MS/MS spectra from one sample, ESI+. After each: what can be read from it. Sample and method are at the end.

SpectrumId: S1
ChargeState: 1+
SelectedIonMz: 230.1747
55.054;28 "C4H7+"
56.965;14
57.070;25 "C4H9+"
67.054;10 "C5H7+"
69.070;27 "C5H9+"
81.070;9 "C6H9+"
83.085;6 "C6H11+"
93.070;10 "C7H9+"
212.164;100 "C12H22NO2+"
213.169;10
Assignment: C12H24NO3+; most likely C12H23NO3 as [M+H]+. No structure assigned. Estimated probability 0.96. Retention time: 491 s.

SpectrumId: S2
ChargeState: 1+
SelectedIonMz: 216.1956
50.016;58 "C4H2+•"
51.023;77 "C4H3+"
53.039;54 "C4H5+"
95.049;100 "C6H7O+"
96.052;40
141.000;21
142.004;28
142.996;40
159.030;23
160.022;30
Assignment: Ion formula C12H26NO2+; adduct and structure open. Another ion of the same compound would help confirm this. Estimated probability 0.93. Retention time: 507 s.

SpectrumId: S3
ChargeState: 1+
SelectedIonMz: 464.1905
91.054;8 "C7H7+"
94.041;16 "C6H6O+•"
115.054;82 "C9H7+"
131.049;18 "C9H7O+"
132.057;8
137.059;22 "C8H9O2+"
203.070;94 "C12H11O3+"
204.074;6
288.159;100 "C17H22NO3+"
464.191;80 "precursor"
Assignment: C23H30NO9+; most likely C23H29NO9 as [M+H]+. No structure assigned. Likely class: Organooxygen compounds. Estimated probability 0.93. Retention time: 446 s.
Chance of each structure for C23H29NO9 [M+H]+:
COc1cc(C=CC=CC(=O)N2CCCCC2)ccc1OC1OC(C(=O)O)C(O)C(O)C1O (in silico), p=0.22
something else, p=0.78

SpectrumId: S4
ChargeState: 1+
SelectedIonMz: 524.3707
60.081;26 "C3H10N+"
71.073;23
86.097;36 "C5H12N+"
98.984;26 "H4O4P+"
104.107;100 "C5H14NO+"
114.129;6
125.000;7 "C2H6O4P+"
184.074;91 "C5H15NO4P+"
311.275;6
524.370;30 "precursor"
Assignment: lysophosphatidylcholine; LPC 18:0; C26H54NO7P; [M+H]+. Retention time: 573 s.

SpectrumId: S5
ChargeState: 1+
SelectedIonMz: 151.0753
50.016;15 "C4H2+•"
51.023;8 "C4H3+"
53.003;6 "C3HO+"
55.055;19 "C4H7+"
67.054;29 "C5H7+"
95.049;18 "C6H7O+"
95.085;26 "C7H11+"
105.070;7 "C8H9+"
123.081;28 "C8H11O+"
151.075;100 "precursor"
Assignment: Ion formula C9H11O2+; adduct and structure open. Estimated probability 0.99. Retention time: 528 s.

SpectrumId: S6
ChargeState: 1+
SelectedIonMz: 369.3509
55.055;29 "C4H7+"
67.054;29 "C5H7+"
79.054;27 "C6H7+"
81.070;48 "C6H9+"
91.054;31 "C7H7+"
95.085;29 "C7H11+"
109.101;38 "C8H13+"
135.117;33 "C10H15+"
147.117;33 "C11H15+"
369.351;100 "precursor"
Assignment: Ion formula C27H45+; adduct and structure open. Likely class: Steroids and steroid derivatives. Estimated probability 1.00. Retention time: 597 s.
Chance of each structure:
Cholestan-3-One, CC(C)CCCC(C)C1CCC2C3CCC4CC(=O)CCC4(C)C3CCC12C as [M+H-H2O]+, p=0.18
5-beta-cholestan-3-beta,6-beta-diol, CC(C)CCCC(C)C1CCC2C3CC(O)C4CC(O)CCC4(C)C3CCC12C as [M+H-2H2O]+, p=0.07
5beta-cholestane-3alpha,7alpha-diol, CC(C)CCCC(C)C1CCC2C3C(O)CC4CC(O)CCC4(C)C3CCC12C as [M+H-2H2O]+, p=0.06
5alpha-Hydroxycholesterol, CC(C)CCCC(C)C1CCC2C3CCC4(O)CC(O)CCC4(C)C3CCC12C as [M+H-2H2O]+, p=0.06
CC(C)CCCC(C)C1CCC2C3CCC4CC(O)CC(O)C4(C)C3CCC12C as [M+H-2H2O]+, p=0.05
something else, p=0.58

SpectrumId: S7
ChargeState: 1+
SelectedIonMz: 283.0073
56.965;7
63.023;17 "C5H3+"
89.039;35 "C7H5+"
95.049;6 "C6H7O+"
115.054;7 "C9H7+"
117.057;51 "C8H7N+•"
143.073;20 "C10H9N+•"
223.971;36 "C9H7BrNO+"
265.981;100 "C11H9BrNO2+"
266.984;8
Assignment: C11H12BrN2O2+; most likely C11H11BrN2O2 as [M+H]+. No structure assigned. Likely class: Indoles and derivatives. Estimated probability 1.00. Retention time: 372 s.
Chance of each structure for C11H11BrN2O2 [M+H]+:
2-amino-3-(6-bromo-1H-indol-3-yl)propanoic acid, NC(Cc1c[nH]c2cc(Br)ccc12)C(=O)O, p=0.33
5-Bromo-tryptophan, NC(Cc1c[nH]c2ccc(Br)cc12)C(=O)O, p=0.22
something else, p=0.45

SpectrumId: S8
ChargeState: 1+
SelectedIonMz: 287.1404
51.023;18 "C4H3+"
56.965;20
57.070;66 "C4H9+"
91.054;15 "C7H7+"
95.049;10 "C6H7O+"
147.117;4 "C11H15+"
174.867;5
175.015;100 "C6H8O4P+"
231.078;59 "C10H16O4P+"
232.083;5
Assignment: C14H24O4P+; most likely C14H23O4P as [M+H]+. No structure assigned. Estimated probability 0.99. Retention time: 543 s.
Chance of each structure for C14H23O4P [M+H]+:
(2,4-ditert-butylphenyl) dihydrogen phosphate, CC(C)(C)c1ccc(OP(=O)(O)O)c(C(C)(C)C)c1, p=0.33
(3,5-ditert-butylphenyl) dihydrogen phosphate, CC(C)(C)c1cc(OP(=O)(O)O)cc(C(C)(C)C)c1, p=0.05
something else, p=0.62

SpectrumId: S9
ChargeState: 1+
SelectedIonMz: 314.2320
55.055;2
56.965;5
57.034;3
60.081;10 "C3H10N+"
85.028;100 "C4H5O2+"
314.232;46 "precursor"
Assignment: Ion formula C17H32NO4+; adduct and structure open. Likely class: Fatty Acyls. Estimated probability 0.93. Retention time: 558 s.

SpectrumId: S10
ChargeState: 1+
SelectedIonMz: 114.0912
53.003;2 "C3HO+"
55.018;2 "C3H3O+"
55.055;11 "C4H7+"
55.935;7
69.070;11 "C5H9+"
72.937;10
79.054;12 "C6H7+"
90.948;6
96.081;6 "C6H10N+"
114.091;100 "precursor"
Assignment: Ion formula C6H12NO+; adduct and structure open. Estimated probability 1.00. Retention time: 445 s.

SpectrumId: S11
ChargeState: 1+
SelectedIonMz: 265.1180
56.050;7 "C3H6N+"
65.039;26
83.060;10 "C4H7N2+"
84.044;75 "C4H6NO+"
91.054;52 "C7H7+ benzyl/tropylium"
129.066;15 "C5H9N2O2+"
130.050;100 "C5H8NO3+ from *C(CCC(N)=O)C(=O)O"
131.054;5
136.076;15 "C8H10NO+ from *NC(=O)Cc1ccccc1"
147.076;11 "C5H11N2O3+ from *NC(CCC(N)=O)C(=O)O"
Assignment: Level 2: Phenylacetylglutamine | C13H16N2O4 | [M+H]+ | NC(=O)CCC(NC(=O)Cc1ccccc1)C(=O)O. Class: Organic acids and derivatives / Carboxylic acids and derivatives. Retention time: 309 s.

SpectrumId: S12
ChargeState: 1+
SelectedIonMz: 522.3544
60.081;34 "C3H10N+"
71.073;27
86.096;53 "C5H12N+"
98.984;33 "H4O4P+"
104.107;90 "C5H14NO+"
125.000;6 "C2H6O4P+"
164.067;5
184.073;100 "C5H15NO4P+"
455.810;7
522.355;45 "precursor"
Assignment: Lipid: LPC 18:1 (C26H52NO7P, [M+H]+). Double-bond position and branching are not determined. Retention time: 589 s.

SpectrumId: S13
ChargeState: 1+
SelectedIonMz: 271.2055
51.023;35 "C4H3+"
65.039;28 "C5H5+"
81.070;28 "C6H9+"
91.054;32 "C7H7+"
93.070;27 "C7H9+"
95.049;26 "C6H7O+"
97.065;46 "C6H9O+"
147.117;21 "C11H15+"
253.195;34 "C19H25+"
271.206;100 "precursor"
Assignment: Ion formula C19H27O+; adduct and structure open. Likely class: Steroids and steroid derivatives. Estimated probability 1.00. Retention time: 500 s.

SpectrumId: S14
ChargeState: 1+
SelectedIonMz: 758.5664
56.050;2
60.081;12 "C3H10N+"
71.073;8
86.096;50 "C5H12N+"
98.984;8 "H4O4P+"
104.107;3
125.000;35 "C2H6O4P+"
184.073;100 "C5H15NO4P+"
185.077;3
758.567;6 "precursor"
Assignment: Fragments are those of a phosphatidylcholine. Mass fits PC 34:2, C42H80NO8P, as [M+H]+. Retention time: 589 s.

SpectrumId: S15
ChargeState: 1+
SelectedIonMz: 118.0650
50.015;48 "C4H2+•"
51.023;86 "C4H3+"
53.003;12
53.039;43 "C4H5+"
58.065;48
72.081;16
77.039;23 "C6H5+"
95.049;78
105.045;15
118.065;100 "precursor"
Assignment: Ion formula C8H8N+; adduct and structure open. Estimated probability 0.99. Retention time: 348 s.

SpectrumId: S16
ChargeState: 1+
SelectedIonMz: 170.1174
55.055;100 "C4H7+"
57.070;13
72.044;47 "C3H6NO+"
79.054;18 "C6H7+"
83.085;23 "C6H11+"
89.071;26
97.101;26 "C7H13+"
107.085;20 "C8H11+"
125.096;20 "C8H13O+"
170.118;17 "precursor"
Assignment: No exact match. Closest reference: Azelaic acid, O=C(O)CCCCCCCC(=O)O ([M+H-H2O]+ 171.1016), shifted by -0.9840 (+HN -O). That gives C9H16NO2+. The link is tentative. Retention time: 347 s.

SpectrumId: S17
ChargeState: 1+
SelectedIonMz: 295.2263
55.055;23 "C4H7+"
56.965;22
67.054;27 "C5H7+"
71.086;16 "C5H11+"
79.054;14 "C6H7+"
81.070;17 "C6H9+"
93.070;15 "C7H9+"
95.049;14 "C6H7O+"
277.216;31 "C18H29O2+"
295.226;100 "precursor"
Assignment: C18H31O3+; most likely C18H30O3 as [M+H]+. No structure assigned. Estimated probability 0.97. Retention time: 563 s.

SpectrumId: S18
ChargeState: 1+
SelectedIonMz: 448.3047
55.055;26 "C4H7+"
67.054;28 "C5H7+"
79.054;31 "C6H7+"
81.070;17 "C6H9+"
91.054;48 "C7H7+"
105.070;28 "C8H9+"
145.101;33 "C11H13+"
309.258;44 "C23H33+"
355.262;20 "C24H35O2+"
448.306;100 "precursor"
Assignment: Ion formula C26H42NO5+; adduct and structure open. Estimated probability 0.99. Retention time: 575 s.

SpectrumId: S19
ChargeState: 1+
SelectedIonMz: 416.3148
56.050;8 "C3H6N+"
98.097;11 "C6H12N+"
128.921;6
156.966;7
342.218;7 "C22H30O3+•"
416.317;100 "precursor"
Assignment: Ion formula C26H42NO3+; adduct and structure open. Estimated probability 0.95. Retention time: 466 s.
Chance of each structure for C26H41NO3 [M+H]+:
C=CCC(CC)OOC1(CC)CCCC(c2ccc(OC3CCC(N)CC3)cc2)C1, p=0.22
CC(C)(C)C1CCC(Oc2ccc(C3CCN(CCCCC(=O)O)CC3)cc2)CC1, p=0.04
CCOC(=O)CCCCN1CCC(c2ccc(OC3CCC(CC)CC3)cc2)CC1, p=0.04
something else, p=0.70

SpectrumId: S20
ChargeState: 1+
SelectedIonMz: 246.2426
53.003;4
57.070;30 "C4H9+"
58.065;2
70.065;27
88.075;17
102.091;4
106.086;4
109.086;2
124.087;4
246.243;100 "precursor"
Assignment: Ion formula C14H32NO2+; adduct and structure open. Estimated probability 1.00. Retention time: 547 s.

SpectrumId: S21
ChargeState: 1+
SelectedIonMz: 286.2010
55.055;8 "C4H7+"
56.965;2
57.034;1
60.081;12 "C3H10N+"
85.028;100 "C4H5O2+"
86.032;5
190.887;1
227.129;5 "C12H19O4+"
286.201;38 "precursor"
Assignment: [M+H]+ of CAR 8:1, C15H27NO4 (rule-based lipid annotation). The chain is known only by its carbons and double bonds. Retention time: 448 s.

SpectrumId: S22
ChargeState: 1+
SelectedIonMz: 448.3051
55.055;36 "C4H7+"
76.039;47 "C2H6NO2+"
79.054;36 "C6H7+"
91.054;61 "C7H7+"
105.070;30 "C8H9+"
337.252;36 "C24H33O+"
412.284;100 "C26H38NO3+"
413.288;30
430.295;75 "C26H40NO4+"
448.306;32 "precursor"
Assignment: Ion formula C26H42NO5+; adduct and structure open. Likely class: Steroids and steroid derivatives. Estimated probability 1.00. Retention time: 532 s.

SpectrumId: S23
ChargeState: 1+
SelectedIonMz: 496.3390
56.050;4
57.070;5 "C4H9+"
60.081;23 "C3H10N+"
71.073;39
86.096;33 "C5H12N+"
98.984;29 "H4O4P+"
104.107;100 "C5H14NO+"
124.999;4 "C2H6O4P+"
184.073;90 "C5H15NO4P+"
496.339;44 "precursor"
Assignment: Lipid: LPC 16:0 (C24H50NO7P, [M+H]+). Branching and the place of the chain on the backbone are not determined. Retention time: 558 s.

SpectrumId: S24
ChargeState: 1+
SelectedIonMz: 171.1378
55.055;100 "C4H7+"
55.935;13
57.070;13 "C4H9+"
69.070;85 "C5H9+"
71.929;7
72.045;71
83.086;39 "C6H11+"
89.071;35
97.008;8
148.977;10
Assignment: C10H19O2+; most likely C10H18O2 as [M+H]+. No structure assigned. Estimated probability 0.92. Retention time: 460 s.
Chance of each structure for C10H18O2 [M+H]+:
non-8-enyl formate, C=CCCCCCCCOC=O, p=0.06
2,6-dimethylhept-5-enyl formate, CC(C)=CCCC(C)COC=O, p=0.06
something else, p=0.88

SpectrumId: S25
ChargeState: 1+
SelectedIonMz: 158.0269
50.016;50 "C4H2+•"
51.023;42 "C4H3+"
53.039;51 "C4H5+"
77.038;11 "C6H5+"
95.049;100 "C6H7O+"
96.053;6
97.007;18
105.045;19
125.003;12
141.001;20
Assignment: C6H7NO2S, [M+H]+: Benzenesulfonamide or an isomer (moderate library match). NS(=O)(=O)c1ccccc1. Retention time: 475 s.

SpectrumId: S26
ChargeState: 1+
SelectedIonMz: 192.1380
50.016;6
51.023;7
65.039;14 "C5H5+"
72.044;13 "C3H6NO+"
91.054;59 "C7H7+ from *c1cccc(C)c1"
100.075;7 "C5H10NO+ from *C(=O)N(CC)CC"
109.065;35 "C7H9O+"
119.049;100 "C8H7O+ from *C(=O)c1cccc(C)c1"
120.052;8
192.138;82 "precursor"
Assignment: DEET, C12H17NO, [M+H]+, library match (level 2). SMILES CCN(CC)C(=O)c1cccc(C)c1 A positional isomer or stereoisomer could give the same spectrum. (Benzenoids / Benzene and substituted derivatives). Retention time: 575 s.

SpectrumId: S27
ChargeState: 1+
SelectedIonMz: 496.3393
56.050;11 "C3H6N+"
60.081;28 "C3H10N+"
71.073;38
86.096;43 "C5H12N+"
98.984;29 "H4O4P+"
104.107;100 "C5H14NO+"
124.999;5 "C2H6O4P+"
184.073;88 "C5H15NO4P+"
275.216;6
496.340;51 "precursor"
Assignment: Fragments are those of a lysophosphatidylcholine. Mass fits LPC 16:0, C24H50NO7P, as [M+H]+. Branching and the place of the chain on the backbone are not determined. Retention time: 535 s.

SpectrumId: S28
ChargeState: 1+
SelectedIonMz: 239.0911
51.023;33 "C4H3+"
55.018;36 "C3H3O+"
91.054;31 "C7H7+"
105.070;21 "C8H9+"
120.081;15
165.055;23 "C9H9O3+"
179.070;100 "C10H11O3+"
193.086;89 "C11H13O3+"
221.081;15 "C12H13O4+"
239.091;87 "precursor"
Assignment: Formula only (level 4): C12H14O5, [M+H]+. Retention time: 383 s.

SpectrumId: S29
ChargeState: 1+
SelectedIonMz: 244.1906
55.055;35 "C4H7+"
57.070;13 "C4H9+"
67.054;10 "C5H7+"
69.070;17 "C5H9+"
79.054;9 "C6H7+"
81.070;15 "C6H9+"
83.086;18 "C6H11+"
95.086;10 "C7H11+"
226.180;100 "C13H24NO2+"
227.184;13
Assignment: C13H26NO3+; most likely C13H25NO3 as [M+H]+. No structure assigned. Likely class: Fatty Acyls. Estimated probability 0.99. Retention time: 534 s.

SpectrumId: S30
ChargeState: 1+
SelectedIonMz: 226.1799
55.055;81 "C4H7+"
57.070;25 "C4H9+"
69.070;39 "C5H9+"
79.054;24 "C6H7+"
81.070;28 "C6H9+"
83.085;35 "C6H11+"
93.070;25 "C7H9+"
95.086;25 "C7H11+"
180.175;37 "C12H22N+"
226.180;100 "precursor"
Assignment: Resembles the [M+H-H2O]+ spectrum of FA 13:1;O2 (m/z 227.1642); the precursor differs by +HN -O. That gives C13H24NO2+. Probably O replaced by NH (such as acid to amide); the site is not known. The scaffold is a hypothesis. May be an in-source fragment of S29. Retention time: 534 s.

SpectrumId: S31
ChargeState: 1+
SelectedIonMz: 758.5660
60.081;12 "C3H10N+"
70.065;1
71.073;10
86.096;52 "C5H12N+"
98.984;8 "H4O4P+"
104.107;2
125.000;33 "C2H6O4P+"
184.073;100 "C5H15NO4P+"
185.076;1
758.572;6 "precursor"
Assignment: phosphatidylcholine; PC 34:2; C42H80NO8P; [M+H]+. Sum composition; the individual chains are not resolved. Retention time: 566 s.

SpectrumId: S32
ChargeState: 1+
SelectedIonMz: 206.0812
50.015;30
51.023;75
63.023;35
115.054;23 "C9H7+"
118.065;100 "C8H8N+"
130.065;95 "C9H8N+"
146.060;26 "C9H8NO+"
160.076;58 "C10H10NO+"
188.071;52 "C11H10NO2+"
206.081;52 "precursor"
Assignment: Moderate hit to Indolelactic acid, O=C(O)C(O)Cc1c[nH]c2ccccc12; C11H11NO3 as [M+H]+. The formula is firmer than the structure. (Organoheterocyclic compounds / Indoles and derivatives). Retention time: 389 s.

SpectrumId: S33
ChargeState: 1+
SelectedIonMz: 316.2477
56.965;1
57.034;2 "C3H5O+"
57.070;1 "C4H9+"
60.081;13 "C3H10N+"
71.086;1 "C5H11+"
85.028;100 "C4H5O2+"
86.031;4
144.102;1 "C7H14NO2+"
257.175;2
316.248;47 "precursor"
Assignment: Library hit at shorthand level: CAR 10:0 | C17H33NO4 | [M+H]+. Branching and the place of the chain on the backbone are not determined. Class: acylcarnitine. Retention time: 600 s.

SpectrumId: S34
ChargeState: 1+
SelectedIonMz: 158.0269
50.016;54 "C4H2+•"
51.023;44 "C4H3+"
53.039;53 "C4H5+"
55.935;11
77.039;16 "C6H5+"
95.049;100 "C6H7O+"
97.008;23
105.045;21
125.003;15
141.001;24
Assignment: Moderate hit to Benzenesulfonamide, NS(=O)(=O)c1ccccc1; C6H7NO2S as [M+H]+. The formula is firmer than the structure. Retention time: 356 s.

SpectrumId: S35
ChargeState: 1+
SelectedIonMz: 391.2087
57.070;16 "C4H9+"
65.039;33 "C5H5+"
71.086;28 "C5H11+"
149.023;76 "C8H5O3+"
167.034;19 "C8H7O4+"
221.114;100 "C11H18NaO3+"
222.118;6
295.287;4
317.393;4
391.209;17 "precursor"
Assignment: C20H32NaO6+; most likely C20H32O6 as [M+Na]+. No structure assigned. Estimated probability 0.92. Retention time: 538 s.

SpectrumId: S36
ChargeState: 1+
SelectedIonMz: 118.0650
50.015;47 "C4H2+•"
51.023;100 "C4H3+"
53.039;46 "C4H5+"
58.065;58
59.073;15
65.002;11
72.081;19
77.039;23 "C6H5+"
95.049;79
118.065;86 "precursor"
Assignment: Ion formula C8H8N+; adduct and structure open. Estimated probability 0.99. Retention time: 325 s.

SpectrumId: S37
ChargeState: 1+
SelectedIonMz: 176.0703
50.015;10
51.023;31 "C4H3+"
53.003;9 "C3HO+"
55.935;13
56.965;61
57.070;34
97.008;10
103.054;12 "C8H7+"
130.065;100 "C9H8N+"
176.071;11 "precursor"
Assignment: C10H10NO2+; most likely C10H9NO2 as [M+H]+. No structure assigned. Estimated probability 0.98. Retention time: 477 s.
Chance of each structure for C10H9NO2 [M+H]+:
Indole-3-acetic acid, O=C(O)Cc1c[nH]c2ccccc12, p=0.39
something else, p=0.61

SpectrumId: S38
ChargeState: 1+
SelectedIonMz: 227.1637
55.055;95 "C4H7+"
67.054;92 "C5H7+"
69.070;30 "C5H9+"
81.070;72 "C6H9+"
83.085;35 "C6H11+"
95.085;100 "C7H11+"
97.101;22 "C7H13+"
109.101;32 "C8H13+"
175.148;47
193.159;25
Assignment: Ion formula C13H23O3+; adduct and structure open. Estimated probability 1.00. Retention time: 595 s.

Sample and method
Species: Homo sapiens
MS platform: Q Exactive
Clinical group: first episode psychosis
Material: plasma
Study: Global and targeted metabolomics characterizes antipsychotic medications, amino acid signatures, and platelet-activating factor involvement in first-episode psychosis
